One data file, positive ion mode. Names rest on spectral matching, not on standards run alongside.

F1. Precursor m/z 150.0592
strong (>30%): 133.0318 [C5H9O2S+ (NH3 lost)] 104.0529 [C4H10NS+ (CH2O2 lost)] 56.0500 [C3H6N+ (C2H6O2S lost)]
medium (5-30%): 150.0556 128.0192 122.0601 122.0193 102.0550 [C4H8NO2+ (CH4S lost)] 100.0243 94.0652 87.0264 [C4H7S+ (CH5NO2 lost)] 74.0603 [C3H8NO+ (C2H4OS lost)] 61.0111 [C2H5S+ (C3H7NO2 lost)]
Result: C5H12NO2S+; most likely C5H11NO2S as [M+H]+. No structure assigned. Class: Carboxylic acids and derivatives. Eluted at 24 s.
Chance of each structure for C5H11NO2S [M+H]+: Methionine, CSCCC(N)C(=O)O: 0.15 | other: 0.85

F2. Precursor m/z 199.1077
strong (>30%): 199.1078 [precursor] 181.0974 [C9H13N2O2+ (H2O lost)] 163.0866 [C9H11N2O+ (2 H2O lost)] 84.0810 [C5H10N+] 72.0811 [C4H10N+] 70.0654 [C4H8N+]
medium (5-30%): 193.0018 182.0795 174.9918 146.9615 136.0757 [C8H10NO+ (CH5NO2 lost)] 135.0915 [C8H11N2+ (CH2O2 + H2O lost)] 128.9507 128.1071 [C7H14NO+ (C2HNO2 lost)] 121.0760 [C7H9N2+ (C2H6O3 lost)] 114.0662 86.0965 [C5H12N+] 74.0968 [C4H12N+]
Result: Ion formula C9H15N2O3+; adduct and structure open. Eluted at 26 s.

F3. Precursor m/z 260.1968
strong (>30%): 147.1129 [C6H15N2O2+] 129.1022 [C6H13N2O+] 86.0965 [C5H12N+] 84.0809 [C5H10N+]
medium (5-30%): 260.1971 [precursor] 242.1515 214.1441 197.1283 157.1337 148.0601 143.1181 [C7H15N2O+] 130.0863 [C6H12NO2+] 116.0706 [C5H10NO2+] 96.0445 84.0446 [C4H6NO+] 72.0811 [C4H10N+] 70.0655 [C4H8N+] 69.0702 [C5H9+]
Result: Level 3: C12H25N3O3 | [M+H]+ | Lysyl-Isoleucine or isomer | C(CN)CCC(N)C(=O)NC(C(=O)O)C(C)CC Ambiguous: isoleucyl-lysine (CCC(C)C(N)C(=O)NC(CCCCN)C(=O)O) fits too. Compound class: Carboxylic acids and derivatives. Eluted at 28 s.

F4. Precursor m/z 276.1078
strong (>30%): 138.0551 [C7H8NO2+]
medium (5-30%): 230.1386 186.0764 [C8H12NO4+ (C3H6O3 lost)] 168.0657 [C8H10NO3+] 144.0656 [C6H10NO3+] 130.0864 [C6H12NO2+] 126.0915 [C7H12NO+] 126.0551 [C6H8NO2+] 112.0757 [C6H10NO+] 98.0601 [C5H8NO+] 96.0445 [C5H6NO+] 86.0965 [C5H12N+] 84.0810 [C5H10N+] 84.0445 [C4H6NO+] 70.0654 [C4H8N+]
weak (<5%): 143.1181 116.0706 [C5H10NO2+] 72.0811 [C4H10N+]
Result: Ion formula C11H18NO7+; adduct and structure open. Class: Organooxygen compounds. Eluted at 29 s.

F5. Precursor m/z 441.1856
strong (>30%): 276.1073 [C11H18NO7+] 186.0762 [C8H12NO4+] 168.0657 [C8H10NO3+] 166.0863 [C9H12NO2+] 138.0551 [C7H8NO2+] 120.0808 [C8H10N+] 70.0655 [C4H8N+]
medium (5-30%): 155.0816 [C7H11N2O2+] 144.0656 [C6H10NO3+] 127.0869 [C6H11N2O+] 126.0554 [C6H8NO2+] 116.0705 [C5H10NO2+] 114.0662 110.0713 84.0810 [C5H10N+] 84.0447 [C4H6NO+]
weak (<5%): 136.0762 [C8H10NO+] 86.0965 [C5H12N+]
Result: C20H29N2O9+; most likely C20H28N2O9 as [M+H]+. No structure assigned. Eluted at 29 s.

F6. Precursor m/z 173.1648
strong (>30%): 173.1650 [precursor] 156.1384 [C9H18NO+ (NH3 lost)] 86.0965 [C5H12N+ (C4H9NO lost)]
medium (5-30%): 156.1021 150.0143 146.9614 128.9508 123.9454 122.0190 114.0912 [C6H12NO+ (C3H9N lost)] 112.0756 103.1230 [C5H15N2+ (C4H6O lost)] 100.0757 [C5H10NO+ (C4H11N lost)] 96.0555 84.0809 [C5H10N+ (C4H11NO lost)] 72.0811 [C4H10N+] 71.0495 [C4H7O+] 60.0812 [C3H10N+]
Result: C9H21N2O+; most likely C9H20N2O as [M+H]+. No structure assigned. Class: Carboximidic acids and derivatives. Eluted at 30 s.

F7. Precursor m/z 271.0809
strong (>30%): 165.0548 [C9H9O3+] 127.0390 [C6H7O3+]
medium (5-30%): 253.0697 [C12H13O6+ (H2O lost)] 235.0602 [C12H11O5+ (2 H2O lost)] 225.0755 [C11H13O5+ (CH2O2 lost)] 207.0653 [C11H11O4+ (CH2O2 + H2O lost)] 193.0492 [C10H9O4+ (C2H6O3 lost)] 183.0652 [C9H11O4+ (C3H4O3 lost)] 179.0699 [C10H11O3+ (C2H4O4 lost)] 153.0548 [C8H9O3+] 151.0393 [C8H7O3+] 123.0443 [C7H7O2+] 114.0664 101.0234 [C4H5O3+] 86.0967 84.0809 72.0811 70.0654
Result: C12H15O7+ fits the precursor and fragments; [M+H]+ of C12H14O7. Structure not assigned. Eluted at 32 s.

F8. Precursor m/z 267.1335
strong (>30%): 267.1335 [precursor]
medium (5-30%): 206.1175 [C12H16NO2+ (CH3NO2 lost)] 181.0972 [C9H13N2O2+ (C4H6O2 lost)] 165.0548 [C9H9O3+] 163.0869 [C9H11N2O+] 154.0972 146.0633 123.0440 [C7H7O2+] 122.0714 120.0808 [C8H10N+] 120.0446 [C7H6NO+] 114.0660 87.0442 [C4H7O2+] 86.0965 [C5H12N+] 84.0810 [C5H10N+] 70.0655 [C4H8N+]
weak (<5%): 221.1278 [C12H17N2O2+ (CH2O2 lost)] 72.0810 [C4H10N+]
Result: C13H19N2O4+; most likely C13H18N2O4 as [M+H]+. No structure assigned. Eluted at 33 s.
Chance of each structure for C13H18N2O4 [M+H]+: 2-(4-aminobutanoylamino)-3-(4-hydroxyphenyl)propanoic acid, NCCCC(=O)NC(Cc1ccc(O)cc1)C(=O)O: 0.44 | CC(CC(N)=O)NC(Cc1ccc(O)cc1)C(=O)O: 0.10 | other: 0.46

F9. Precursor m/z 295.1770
strong (>30%): 295.1759 [precursor] 277.1656 [C14H21N4O2+ (H2O lost)] 70.0654 [C4H8N+]
medium (5-30%): 261.1239 218.1175 [C13H16NO2+ (CH7N3O lost)] 206.1174 [C12H16NO2+ (C2H7N3O lost)] 182.1290 [C9H16N3O+] 180.0665 [C9H10NO3+] 130.0867 [C6H12NO2+] 129.1138 [C5H13N4+] 120.0812 [C8H10N+] 114.0661 [C4H8N3O+] 113.0711 [C5H9N2O+] 112.0870 [C5H10N3+] 107.0492 [C7H7O+] 86.0965 [C5H12N+] 84.0809 [C5H10N+] 72.0813 [C4H10N+]
Result: C14H23N4O3+ fits the precursor and fragments; [M+H]+ of C14H22N4O3. Structure not assigned. Eluted at 38 s.

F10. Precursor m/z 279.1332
strong (>30%): 279.1338 [precursor] 132.0656 [C5H10NO3+] 120.0807 [C8H10N+] 84.0809 [C5H10N+]
medium (5-30%): 193.0972 [C10H13N2O2+ (C4H6O2 lost)] 150.1276 [C10H16N+] 149.0232 [C8H5O3+] 136.0757 [C8H10NO+] 130.0865 [C6H12NO2+] 116.0706 [C5H10NO2+] 86.0965 [C5H12N+] 86.0603 [C4H8NO+] 72.0809 [C4H10N+] 70.0654 [C4H8N+]
weak (<5%): 261.1237 [C14H17N2O3+ (H2O lost)] 114.0662
Result: C14H19N2O4+; most likely C14H18N2O4 as [M+H]+. No structure assigned. Class: Carboxylic acids and derivatives. Eluted at 38 s.
Chance of each structure for C14H18N2O4 [M+H]+: NC(Cc1ccccc1)C(=O)N1CC(O)CC1C(=O)O: 0.39 | other: 0.61

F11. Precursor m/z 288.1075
strong (>30%): 271.0808 [C12H15O7+ (NH3 lost)] 253.0712 [C12H13O6+ (H2O + NH3 lost)] 183.0652 [C9H11O4+] 165.0545 [C9H9O3+] 130.0863 86.0965 84.0809 72.0810
medium (5-30%): 271.1075 237.9086 235.0605 [C12H11O5+ (2 H2O + NH3 lost)] 225.0757 [C11H13O5+ (CH5NO2 lost)] 193.0501 [C10H9O4+ (C2H9NO3 lost)] 175.1188 147.1129 129.1026 90.9766 70.0655
Result: Ion formula C12H18NO7+; adduct and structure open. Eluted at 43 s.

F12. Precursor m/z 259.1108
strong (>30%): 259.1107 [precursor] 178.1464 [C11H18N2+•] 84.0809 [C5H10N+]
medium (5-30%): 130.0865 [C6H12NO2+] 86.0965 [C5H12N+] 72.0812 [C4H10N+] 70.0655 [C4H8N+]
weak (<5%): 214.1062 199.1077 [C9H15N2O3+ (C2H4S lost)] 157.0170 147.1134 [C6H15N2O2+] 132.1015 [C6H14NO2+] 116.0704 [C5H10NO2+]
Result: Level 4: C11H19N2O3S+. Eluted at 47 s.

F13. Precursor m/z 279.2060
strong (>30%): 279.2067 [precursor] 150.1279 [C10H16N+] 137.0456 130.0861 [C6H12NO2+] 84.0809 [C5H10N+]
medium (5-30%): 256.9078 234.1868 228.9139 218.9304 204.0441 200.9179 149.0233 120.0805 [C8H10N+] 97.0649 [C6H9O+] 86.0965 [C5H12N+] 84.9598 70.0653 [C4H8N+] 54.9122
Result: Ion formula C16H27N2O2+; adduct and structure open. Class: Carboxylic acids and derivatives. Eluted at 50 s.

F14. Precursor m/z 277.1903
strong (>30%): 277.1916 [precursor] 148.1122 [C10H14N+] 130.0865 [C6H12NO2+] 84.0809 [C5H10N+]
medium (5-30%): 253.8819 232.1700 [C15H22NO+ (CH3NO lost)] 231.1135 208.9903 206.1187 [C12H16NO2+ (C4H9N lost)] 191.0841 118.0862 [C5H12NO2+] 110.8550 86.0966 [C5H12N+] 84.0446 [C4H6NO+] 72.0813 [C4H10N+] 70.0656 [C4H8N+]
Result: Ion formula C16H25N2O2+; adduct and structure open. Eluted at 54 s.

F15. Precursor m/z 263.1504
strong (>30%): 245.1396 [C13H17N4O+ (H2O lost)] 227.1295 [C13H15N4+ (2 H2O lost)]
medium (5-30%): 246.1424 202.0862 [C12H12NO2+ (CH7N3 lost)] 188.0705 [C11H10NO2+ (C2H9N3 lost)] 185.1079 [C12H13N2+ (CH6N2O2 lost)] 144.0808 [C10H10N+] 127.0975 [C5H11N4+] 110.0713 [C5H8N3+] 86.0966 [C5H12N+]
Result: Best formula C13H18N4O2 as [M+H]+; not identified further. Eluted at 62 s.

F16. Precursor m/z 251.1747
strong (>30%): 251.1749 [precursor] 86.0965 [C5H12N+]
medium (5-30%): 234.1489 [C14H20NO2+ (NH3 lost)] 232.9285 228.9144 210.9505 149.0599 [C9H9O2+] 121.0647 [C8H9O+] 84.9599 84.0809 [C5H10N+]
weak (<5%): 206.0922 103.1231 [C5H15N2+] 69.0703 [C5H9+]
Result: Ion formula C14H23N2O2+; adduct and structure open. Eluted at 64 s.
Chance of each structure for C14H22N2O2 [M+H]+: N-(5-aminopentyl)-2-(4-methoxyphenyl)acetamide, COc1ccc(CC(=O)NCCCCCN)cc1: 0.07 | N-(5-aminopentyl)-2-(3-methoxyphenyl)acetamide, COc1cccc(CC(=O)NCCCCCN)c1: 0.05 | NCCCCCNC(=O)C(O)Cc1ccccc1 (in silico): 0.04 | NCCCCCNC(=O)CCc1ccccc1O (in silico): 0.03 | other: 0.81

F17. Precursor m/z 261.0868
strong (>30%): 188.0709 [C11H10NO2+ (C2H3NO2 lost)] 170.0599 [C11H8NO+ (C2H5NO3 lost)] 145.0761 [C9H9N2+]
medium (5-30%): 237.9091 90.9767 86.0968 84.9599 84.0810 72.0811 70.0657 [C4H8N+]
weak (<5%): 255.9203 138.8541
Result: Best ion formula, uncertain: C13H13N2O4+. Eluted at 85 s.
Chance of each structure for C13H12N2O4 [M+H]+: O=C(O)C1Cc2c([nH]c3ccccc23)C(C(=O)O)N1: 0.30 | O=CC(=O)NC(Cc1c[nH]c2ccccc12)C(=O)O (in silico): 0.04 | other: 0.66

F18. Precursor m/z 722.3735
strong (>30%): 70.0655 [C4H8N+]
medium (5-30%): 722.3779 [precursor] 698.8577 674.3294 619.7178 309.1548 226.1189 [C10H16N3O3+] 211.1434 [C11H19N2O2+] 203.1026 [C8H15N2O4+] 183.1489 [C10H19N2O+] 182.0818 [C9H12NO3+] 169.0971 [C8H13N2O2+] 141.1026 [C7H13N2O+] 136.0755 [C8H10NO+] 86.0966 [C5H12N+] 72.0809 [C4H10N+]
weak (<5%): 519.6710 502.2252
Result: C33H52N7O11+; most likely C33H51N7O11 as [M+H]+. No structure assigned. Eluted at 144 s.
Chance of each structure for C33H51N7O11 [M+H]+: CC(C)CC(N)C(=O)N1CCCC1C(=O)NC(C)C(=O)NCC(=O)NC(C(=O)NC(C(=O)NC(Cc1ccc(O)cc1)C(=O)O)C(C)O)C(C)O (in silico): 0.16 | other: 0.84

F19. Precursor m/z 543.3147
strong (>30%): 230.1138 [C9H16N3O4+] 86.0966 [C5H12N+] 70.0655 [C4H8N+]
medium (5-30%): 343.1989 213.0877 183.1129 [C9H15N2O2+] 133.0611 [C4H9N2O3+] 72.0810 [C4H10N+]
Result: C24H43N6O8+; most likely C24H42N6O8 as [M+H]+. No structure assigned. Eluted at 145 s.

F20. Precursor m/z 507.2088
strong (>30%): 263.1390 [C14H19N2O3+] 70.0655 [C4H8N+]
medium (5-30%): 264.1424 217.0824 [C8H13N2O5+] 181.0611 [C8H9N2O3+] 102.0551 [C4H8NO2+] 86.0967 [C5H12N+] 84.0809 [C5H10N+]
Result: Ion formula C23H31N4O9+; adduct and structure open. Class: Polypeptides. Eluted at 150 s.

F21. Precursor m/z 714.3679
strong (>30%): 457.2670 211.1449 [C11H19N2O2+] 183.1490 [C10H19N2O+] 70.0654 [C4H8N+]
medium (5-30%): 685.3782 340.1869 258.1082 [C10H16N3O5+] 229.1191 215.1404 201.0885 [C9H9N6+] 173.0923 [C7H13N2O3+] 169.0974 [C8H13N2O2+] 141.1028 [C7H13N2O+] 129.0660 [C5H9N2O2+] 102.0549 [C4H8NO2+] 86.0964 [C5H12N+] 84.0447 [C4H6NO+] 72.0812 [C4H10N+]
Result: C31H52N7O12+; most likely C31H51N7O12 as [M+H]+. No structure assigned. Class: Carboxylic acids and derivatives. Eluted at 166 s.

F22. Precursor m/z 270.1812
strong (>30%): 270.1821 [precursor] 252.1708 [C13H22N3O2+ (H2O lost)]
medium (5-30%): 224.1753 [C12H22N3O+ (CH2O2 lost)] 132.0763 [C4H10N3O2+] 129.1027 [C6H13N2O+] 121.0655 [C8H9O+] 120.0811 [C8H10N+] 109.8740 95.0855 [C7H11+] 86.0965 [C5H12N+] 84.0809 [C5H10N+] 83.0493 [C5H7O+] 70.0654 [C4H8N+]
weak (<5%): 96.8679 62.0678
Result: C13H24N3O3+; most likely C13H23N3O3 as [M+H]+. No structure assigned. Eluted at 179 s.

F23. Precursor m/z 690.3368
strong (>30%): 213.1234 [C10H17N2O3+] 70.0654 [C4H8N+]
medium (5-30%): 329.1173 116.0705 [C5H10NO2+] 86.0965 [C5H12N+]
weak (<5%): 214.1275
Result: Ion formula C30H52N5O11S+; adduct and structure open. Eluted at 187 s.

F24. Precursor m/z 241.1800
strong (>30%): 223.1696 [C14H23O2+ (H2O lost)] 205.1590 [C14H21O+ (2 H2O lost)] 187.1485 [C14H19+ (3 H2O lost)] 177.1639 [C13H21+ (CH2O2 + H2O lost)] 121.1013 [C9H13+] 119.0855 [C9H11+] 109.1013 [C8H13+] 107.0857 [C8H11+] 95.0856 [C7H11+] 93.0701 [C7H9+] 81.0701 [C6H9+] 67.0546 [C5H7+]
medium (5-30%): 163.1488 [C12H19+ (C2H6O3 lost)] 149.0962 135.1169 [C10H15+] 105.0698 [C8H9+] 79.0544 [C6H7+] 69.0703 [C5H9+]
Result: Ion formula C14H25O3+; adduct and structure open. Eluted at 195 s.

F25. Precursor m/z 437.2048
strong (>30%): 437.2054 [precursor]
medium (5-30%): 308.1040 244.1064 243.1017 [C15H15O3+] 141.0181 [C6H5O4+] 133.0650 [C9H9O+] 123.0441 [C7H7O2+] 107.0493 [C7H7O+] 84.0810 [C5H10N+]
weak (<5%): 383.1128 308.2227 147.0439 [C9H7O2+] 131.0343 [C5H7O4+] 124.0474 108.0523 86.0966 [C5H12N+] 85.0287 [C4H5O2+] 70.0654 [C4H8N+]
Result: C23H30N2NaO5+; most likely C23H30N2O5 as [M+Na]+. No structure assigned. Class: Phenols. This ion alone may not settle the call. Eluted at 196 s.

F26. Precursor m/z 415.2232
strong (>30%): 415.2203 [precursor] 267.1701 [C14H23N2O3+] 250.1440 [C14H20NO3+] 237.1600 [C13H21N2O2+] 220.1335 [C13H18NO2+] 137.0598 [C8H9O2+] 72.0811 [C4H10N+]
medium (5-30%): 181.0497 [C9H9O4+] 156.0775 149.0602 [C9H9O2+] 107.0491 [C7H7O+] 86.0966 [C5H12N+] 70.0656 [C4H8N+]
weak (<5%): 179.0706 [C10H11O3+]
Result: C23H31N2O5+; most likely C23H30N2O5 as [M+H]+. No structure assigned. Class: Phenols. Eluted at 197 s.
Chance of each structure for C23H30N2O5 [M+H]+: COc1cc(CCC(=O)NCCCCNC(=O)CCc2ccc(O)cc2)ccc1O (in silico): 0.21 | other: 0.79

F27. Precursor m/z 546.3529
strong (>30%): 546.3591 [precursor] 156.0768 [C6H10N3O2+] 156.0327 110.0714 [C5H8N3+]
medium (5-30%): 138.0219 126.0218 86.0967 [C5H12N+]
weak (<5%): 365.1870
Result: C30H48N3O6+; most likely C30H47N3O6 as [M+H]+. No structure assigned. Eluted at 216 s.
Chance of each structure for C30H47N3O6 [M+H]+: CC(CCC(=O)O)C1CCC2C3C(O)CC4CC(NC(Cc5cnc[nH]5)C(=O)O)CCC4(C)C3CC(O)C12C: 0.11 | His-CA, CC(CCC(=O)NC(Cc1cnc[nH]1)C(=O)O)C1CCC2C3C(O)CC4CC(O)CCC4(C)C3CC(O)C12C: 0.04 | CC(CCC(=O)c1ncc(CC(N)C(=O)O)[nH]1)C1CCC2C3C(O)CC4CC(O)CCC4(C)C3CC(O)C12C: 0.04 | other: 0.81

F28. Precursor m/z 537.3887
strong (>30%): 537.3926 [precursor] 148.0040 147.1127 [C6H15N2O2+] 130.0863 [C6H12NO2+] 129.1021 [C6H13N2O+] 84.0809 [C5H10N+]
medium (5-30%): 519.3815 [C30H51N2O5+ (H2O lost)] 501.3686 [C30H49N2O4+ (2 H2O lost)] 95.0852 [C7H11+] 86.0966 [C5H12N+] 81.0702 [C6H9+] 72.0809 [C4H10N+]
weak (<5%): 411.2471 [C21H35N2O6+] 321.1538 228.2060 145.1018 [C11H13+]
Result: C30H53N2O6+; most likely C30H52N2O6 as [M+H]+. No structure assigned. Eluted at 218 s.
Chance of each structure for C30H52N2O6 [M+H]+: Lys-bMCA, CC(CCC(=O)NC(CCCCN)C(=O)O)C1CCC2C3C(O)C(O)C4CC(O)CCC4(C)C3CCC12C (in silico): 0.07 | Lys-CA, CC(CCC(=O)NC(CCCCN)C(=O)O)C1CCC2C3C(O)CC4CC(O)CCC4(C)C3CC(O)C12C: 0.05 | other: 0.88

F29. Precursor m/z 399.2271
strong (>30%): 399.2279 [precursor] 251.1753 [C14H23N2O2+] 234.1488 [C14H20NO2+] 86.0965 [C5H12N+]
medium (5-30%): 177.0913 [C11H13O2+] 149.0597 [C9H9O2+] 126.0221 121.0646 [C8H9O+] 103.1230 [C5H15N2+] 69.0702 [C5H9+]
Result: C23H31N2O4+; most likely C23H30N2O4 as [M+H]+. No structure assigned. Class: Phenols. Eluted at 221 s.
